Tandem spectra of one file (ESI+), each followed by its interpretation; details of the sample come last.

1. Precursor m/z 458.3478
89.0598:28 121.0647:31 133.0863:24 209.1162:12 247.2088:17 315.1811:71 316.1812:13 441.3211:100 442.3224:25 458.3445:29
Fragments: 441.3211 C25H45O6+, 315.1811 C16H27O6+, 209.1162 C12H17O3+, 121.0647 C8H9O+. Likely formula C25H44O6 ([M+NH4]+, ion C25H48NO6+). Likely class: Benzene and substituted derivatives. Elutes at 6.4 min.
Ranked candidates for C25H44O6 [M+NH4]+: CCCCCCC(C)(C)c1ccc(OCCOCCOCCOCCOCCO)cc1 (0.50) | CCCCCCCCCc1ccc(OCCOCCOCCOCCOCCO)cc1 (0.06) | CCC(C)CCC(CC)c1ccc(OCCOCCOCCOCCOCCO)cc1 (0.04) | CCCCCC(C)(CC)c1ccc(OCCOCCOCCOCCOCCO)cc1 (0.04) | none of these (0.36)

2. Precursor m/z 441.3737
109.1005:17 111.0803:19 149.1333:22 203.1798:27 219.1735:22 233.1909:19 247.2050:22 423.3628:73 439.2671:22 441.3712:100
The ion is C30H49O2+. Likely class: Prenol lipids. Elutes at 6.6 min.

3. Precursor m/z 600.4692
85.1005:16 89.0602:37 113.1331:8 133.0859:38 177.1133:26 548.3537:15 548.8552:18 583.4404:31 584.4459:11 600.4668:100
The ion is C30H66NO10+. Elutes at 6.6 min.

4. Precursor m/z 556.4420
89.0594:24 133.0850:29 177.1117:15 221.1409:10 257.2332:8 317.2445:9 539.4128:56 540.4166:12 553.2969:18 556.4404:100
Assigned ions: 539.4128 C28H59O9+, 89.0594 C4H9O2+. Likely formula C28H58O9 ([M+NH4]+, ion C28H62NO9+). Likely class: Organooxygen compounds. Elutes at 6.6 min.
Ranked candidates for C28H58O9 [M+NH4]+: Octaethylene glycol monododecyl ether, CCCCCCCCCCCCOCCOCCOCCOCCOCCOCCOCCOCCO (0.49) | none of these (0.51)

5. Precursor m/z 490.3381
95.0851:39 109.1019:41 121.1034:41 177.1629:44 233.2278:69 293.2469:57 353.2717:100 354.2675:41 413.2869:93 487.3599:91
Peaks explained: 413.2869 C23H41O6+, 293.2469 C19H33O2+, 177.1629 C13H21+. The ion is C25H48NO8+. Elutes at 6.7 min.

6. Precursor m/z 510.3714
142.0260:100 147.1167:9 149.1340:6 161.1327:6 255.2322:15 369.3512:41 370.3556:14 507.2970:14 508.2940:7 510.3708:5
[M+H]+ of C29H52NO4P; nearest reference CC(C)CCCC(C)C1CCC2C3CC=C4CC(OP(=O)(O)OCCN)CCC4(C)C3CCC12C, or a close isomer. Elutes at 6.9 min.

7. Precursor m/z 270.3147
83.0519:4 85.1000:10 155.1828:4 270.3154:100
The ion is C18H40N+. Likely class: Organonitrogen compounds. Elutes at 8.3 min.

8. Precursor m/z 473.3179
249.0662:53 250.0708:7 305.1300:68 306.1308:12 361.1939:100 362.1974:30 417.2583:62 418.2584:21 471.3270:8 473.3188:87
Likely formula C29H45O3P ([M+H]+, ion C29H46O3P+). Likely class: Benzene and substituted derivatives. Elutes at 8.4 min.
Ranked candidates for C29H45O3P [M+H]+: CC(C)(C)c1ccc(OP(C)(=O)Oc2ccc(C(C)(C)C)cc2C(C)(C)C)c(C(C)(C)C)c1 (0.25) | bis(2,4-ditert-butylphenyl) methyl phosphite, COP(Oc1ccc(C(C)(C)C)cc1C(C)(C)C)Oc1ccc(C(C)(C)C)cc1C(C)(C)C (0.14) | Cc1cc(C(C)(C)C)c(OP(O)Oc2ccc(C(C)(C)C)cc2C(C)(C)C)c(C(C)(C)C)c1 (0.11) | none of these (0.50)

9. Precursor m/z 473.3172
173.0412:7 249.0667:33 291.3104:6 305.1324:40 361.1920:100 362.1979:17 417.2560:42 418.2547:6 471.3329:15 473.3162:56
Likely formula C29H45O3P ([M+H]+, ion C29H46O3P+). Elutes at 8.4 min.
Ranked candidates for C29H45O3P [M+H]+: CC(C)(C)c1ccc(OP(C)(=O)Oc2ccc(C(C)(C)C)cc2C(C)(C)C)c(C(C)(C)C)c1 (0.25) | bis(2,4-ditert-butylphenyl) methyl phosphite, COP(Oc1ccc(C(C)(C)C)cc1C(C)(C)C)Oc1ccc(C(C)(C)C)cc1C(C)(C)C (0.14) | Cc1cc(C(C)(C)C)c(OP(O)Oc2ccc(C(C)(C)C)cc2C(C)(C)C)c(C(C)(C)C)c1 (0.11) | none of these (0.50)

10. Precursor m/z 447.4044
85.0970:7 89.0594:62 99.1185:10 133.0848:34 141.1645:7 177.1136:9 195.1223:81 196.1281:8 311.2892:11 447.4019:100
Likely formula C26H54O5 ([M+H]+, ion C26H55O5+). Elutes at 8.5 min.
Ranked candidates for C26H54O5 [M+H]+: 2-[2-[2-(2-octadecoxyethoxy)ethoxy]ethoxy]ethanol, CCCCCCCCCCCCCCCCCCOCCOCCOCCOCCO (0.49) | none of these (0.51)

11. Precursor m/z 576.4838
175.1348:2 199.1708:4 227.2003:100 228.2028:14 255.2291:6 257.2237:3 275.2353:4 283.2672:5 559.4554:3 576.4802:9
The ion is C32H66NO7+. This ion alone may not settle the call. Elutes at 9.2 min.

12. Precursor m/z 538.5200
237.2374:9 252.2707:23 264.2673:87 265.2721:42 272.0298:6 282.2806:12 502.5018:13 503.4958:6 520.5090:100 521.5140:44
[M+H]+ of Cer 18:1;O2/16:0, C34H67NO3 (rule-based lipid annotation). Elutes at 9.9 min.

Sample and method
Organism or sample type: Homo sapiens
Acquired on: maXis
Study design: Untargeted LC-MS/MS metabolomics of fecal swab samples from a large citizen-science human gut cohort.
Clinical group: healthy
Extract: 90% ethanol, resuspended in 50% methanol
Material: feces
Dataset: AmericanGut3K dataset
